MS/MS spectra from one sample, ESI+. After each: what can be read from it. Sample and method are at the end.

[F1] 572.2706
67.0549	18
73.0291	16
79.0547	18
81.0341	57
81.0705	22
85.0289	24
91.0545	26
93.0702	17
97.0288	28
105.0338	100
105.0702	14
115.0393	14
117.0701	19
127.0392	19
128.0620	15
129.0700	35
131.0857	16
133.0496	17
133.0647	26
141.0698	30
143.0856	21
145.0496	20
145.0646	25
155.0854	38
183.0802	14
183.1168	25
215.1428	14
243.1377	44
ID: C27H42NO12+; most likely C27H38O12 as [M+NH4]+. No structure assigned. Estimated probability 0.97. Observed at 5.7 min.
Fragment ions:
243.1377 C16H19O2+
215.1428 C15H19O+
183.1168 C14H15+
183.0802 C13H11O+
155.0854 C12H11+
145.0646 C10H9O+
145.0496 C6H9O4+
143.0856 C11H11+
141.0698 C11H9+
133.0647 C9H9O+
133.0496 C5H9O4+
131.0857 C10H11+
129.0700 C10H9+
128.0620 C10H8+•
127.0392 C6H7O3+
117.0701 C9H9+
115.0393 C5H7O3+
105.0702 C8H9+
105.0338 C7H5O+
97.0288 C5H5O2+
93.0702 C7H9+
91.0545 C7H7+
85.0289 C4H5O2+
81.0705 C6H9+
81.0341 C5H5O+
79.0547 C6H7+
73.0291 C3H5O2+
67.0549 C5H7+

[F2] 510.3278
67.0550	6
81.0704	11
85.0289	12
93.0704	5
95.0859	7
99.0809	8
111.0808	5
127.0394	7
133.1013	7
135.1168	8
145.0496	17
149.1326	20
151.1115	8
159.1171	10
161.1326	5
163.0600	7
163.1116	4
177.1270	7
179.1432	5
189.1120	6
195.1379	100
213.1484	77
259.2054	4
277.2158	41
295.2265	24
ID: C24H48NO10+; most likely C24H44O10 as [M+NH4]+. No structure assigned. Likely class: Fatty Acyls. Estimated probability 0.97. Observed at 5.5 min.
Fragment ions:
277.2158 C18H29O2+
259.2054 C18H27O+
213.1484 C12H21O3+
195.1379 C12H19O2+
189.1120 C9H17O4+
179.1432 C12H19O+
177.1270 C12H17O+
163.1116 C11H15O+
163.0600 C6H11O5+
161.1326 C12H17+
159.1171 C12H15+
151.1115 C10H15O+
149.1326 C11H17+
145.0496 C6H9O4+
135.1168 C10H15+
133.1013 C10H13+
127.0394 C6H7O3+
111.0808 C7H11O+
99.0809 C6H11O+
95.0859 C7H11+
93.0704 C7H9+
85.0289 C4H5O2+
81.0704 C6H9+
67.0550 C5H7+

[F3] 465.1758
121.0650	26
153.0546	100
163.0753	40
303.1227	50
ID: Ion formula C23H29O10+; adduct and structure open. Likely class: Flavonoids. Estimated probability 0.99. Observed at 5.4 min.
Fragment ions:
303.1227 C17H19O5+
163.0753 C10H11O2+
153.0546 C8H9O3+
121.0650 C8H9O+

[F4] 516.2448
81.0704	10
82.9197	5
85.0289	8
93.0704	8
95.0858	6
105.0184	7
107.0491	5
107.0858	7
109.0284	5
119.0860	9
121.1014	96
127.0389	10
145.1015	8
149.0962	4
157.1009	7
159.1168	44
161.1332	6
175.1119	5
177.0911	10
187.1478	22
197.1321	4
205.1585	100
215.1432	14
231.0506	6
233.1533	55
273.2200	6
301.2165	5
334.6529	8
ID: C24H38NO11+; most likely C24H34O11 as [M+NH4]+. No structure assigned. Estimated probability 0.98. Observed at 5.6 min.
Fragment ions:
301.2165 C20H29O2+
233.1533 C15H21O2+
231.0506 C9H11O7+
215.1432 C15H19O+
205.1585 C14H21O+
197.1321 C15H17+
187.1478 C14H19+
177.0911 C11H13O2+
175.1119 C12H15O+
161.1332 C12H17+
159.1168 C12H15+
157.1009 C12H13+
149.0962 C10H13O+
145.1015 C11H13+
127.0389 C6H7O3+
121.1014 C9H13+
119.0860 C9H11+
109.0284 C6H5O2+
107.0858 C8H11+
107.0491 C7H7O+
105.0184 C3H5O4+
95.0858 C7H11+
93.0704 C7H9+
85.0289 C4H5O2+
81.0704 C6H9+

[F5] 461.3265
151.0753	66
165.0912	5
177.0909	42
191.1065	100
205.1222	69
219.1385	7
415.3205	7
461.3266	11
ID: Ion formula C28H45O5+; adduct and structure open. Estimated probability 1.00. Observed at 5.7 min.
Fragment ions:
461.3266 precursor
415.3205 C27H43O3+
219.1385 C14H19O2+
205.1222 C13H17O2+
191.1065 C12H15O2+
177.0909 C11H13O2+
165.0912 C10H13O2+
151.0753 C9H11O2+

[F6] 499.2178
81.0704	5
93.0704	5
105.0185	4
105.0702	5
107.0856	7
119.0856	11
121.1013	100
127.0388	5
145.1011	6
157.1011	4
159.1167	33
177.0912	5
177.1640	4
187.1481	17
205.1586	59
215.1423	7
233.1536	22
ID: Ion formula C24H35O11+; adduct and structure open. Likely class: Prenol lipids. Estimated probability 0.93. Observed at 5.6 min.
Fragment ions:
233.1536 C15H21O2+
215.1423 C15H19O+
205.1586 C14H21O+
187.1481 C14H19+
177.1640 C13H21+
177.0912 C11H13O2+
159.1167 C12H15+
157.1011 C12H13+
145.1011 C11H13+
127.0388 C6H7O3+
121.1013 C9H13+
119.0856 C9H11+
107.0856 C8H11+
105.0702 C8H9+
105.0185 C3H5O4+
93.0704 C7H9+
81.0704 C6H9+

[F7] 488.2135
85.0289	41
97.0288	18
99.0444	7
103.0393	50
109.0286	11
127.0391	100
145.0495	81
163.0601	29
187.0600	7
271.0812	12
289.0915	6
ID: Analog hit: 2-(hydroxymethyl)-6-[[3,4,5-trihydroxy-6-(4-prop-2-enylphenoxy)oxan-2-yl]methoxy]oxane-3,4,5-triol | C=CCc1ccc(OC2OC(COC3OC(CO)C(O)C(O)C3O)C(O)C(O)C2O)cc1 | [M+NH4]+ | delta +12.0000 | +C. That gives C22H30O11 ([M+NH4]+). The scaffold is a hypothesis. Observed at 5.4 min.
Fragment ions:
289.0915 C12H17O8+
271.0812 C12H15O7+
163.0601 C6H11O5+
145.0495 C6H9O4+
127.0391 C6H7O3+
109.0286 C6H5O2+
103.0393 C4H7O3+
99.0444 C5H7O2+
97.0288 C5H5O2+
85.0289 C4H5O2+

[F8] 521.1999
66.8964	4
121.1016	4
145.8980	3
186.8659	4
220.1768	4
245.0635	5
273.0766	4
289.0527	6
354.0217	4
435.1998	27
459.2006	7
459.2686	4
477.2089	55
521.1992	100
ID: C24H34NaO11+; most likely C24H34O11 as [M+Na]+. No structure assigned. Estimated probability 0.93. Observed at 5.6 min.
Fragment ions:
521.1992 precursor
477.2089 C23H34NaO9+
459.2006 C23H32NaO8+
435.1998 C21H32NaO8+
289.0527 C9H14NaO9+
273.0766 C15H13O5+
245.0635 C8H14NaO7+
121.1016 C9H13+

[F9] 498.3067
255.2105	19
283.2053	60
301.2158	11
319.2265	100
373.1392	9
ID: C26H44NO8+; most likely C26H40O8 as [M+NH4]+. No structure assigned. Estimated probability 0.96. Observed at 5.5 min.
Fragment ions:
319.2265 C20H31O3+
301.2158 C20H29O2+
255.2105 C19H27+

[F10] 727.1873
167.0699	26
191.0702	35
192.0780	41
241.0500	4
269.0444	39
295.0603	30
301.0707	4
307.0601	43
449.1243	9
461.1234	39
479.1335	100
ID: C35H35O17+; most likely C35H34O17 as [M+H]+. No structure assigned. Estimated probability 0.89. Observed at 5.7 min.
Fragment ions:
479.1335 C26H23O9+
461.1234 C26H21O8+
449.1243 C25H21O8+
307.0601 C18H11O5+
301.0707 C16H13O6+
295.0603 C17H11O5+
269.0444 C15H9O5+
241.0500 C14H9O4+
192.0780 C11H12O3+•
191.0702 C11H11O3+
167.0699 C9H11O3+

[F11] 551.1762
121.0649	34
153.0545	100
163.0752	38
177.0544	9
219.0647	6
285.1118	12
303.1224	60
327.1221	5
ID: C26H31O13+; most likely C26H30O13 as [M+H]+. No structure assigned. Likely class: Flavonoids. Estimated probability 0.99. Observed at 5.7 min.
Fragment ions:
327.1221 C19H19O5+
303.1224 C17H19O5+
285.1118 C17H17O4+
219.0647 C12H11O4+
177.0544 C10H9O3+
163.0752 C10H11O2+
153.0545 C8H9O3+
121.0649 C8H9O+

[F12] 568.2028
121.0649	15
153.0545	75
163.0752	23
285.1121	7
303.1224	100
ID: C26H34NO13+; most likely C26H30O13 as [M+NH4]+. No structure assigned. Likely class: Flavonoids. Estimated probability 0.98. Observed at 5.7 min.
Fragment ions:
303.1224 C17H19O5+
285.1121 C17H17O4+
163.0752 C10H11O2+
153.0545 C8H9O3+
121.0649 C8H9O+

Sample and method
Source: Helianthus tuberosus
MS platform: Orbitrap Fusion
Setting: botanical garden, adult live plants
Material: leaf
Data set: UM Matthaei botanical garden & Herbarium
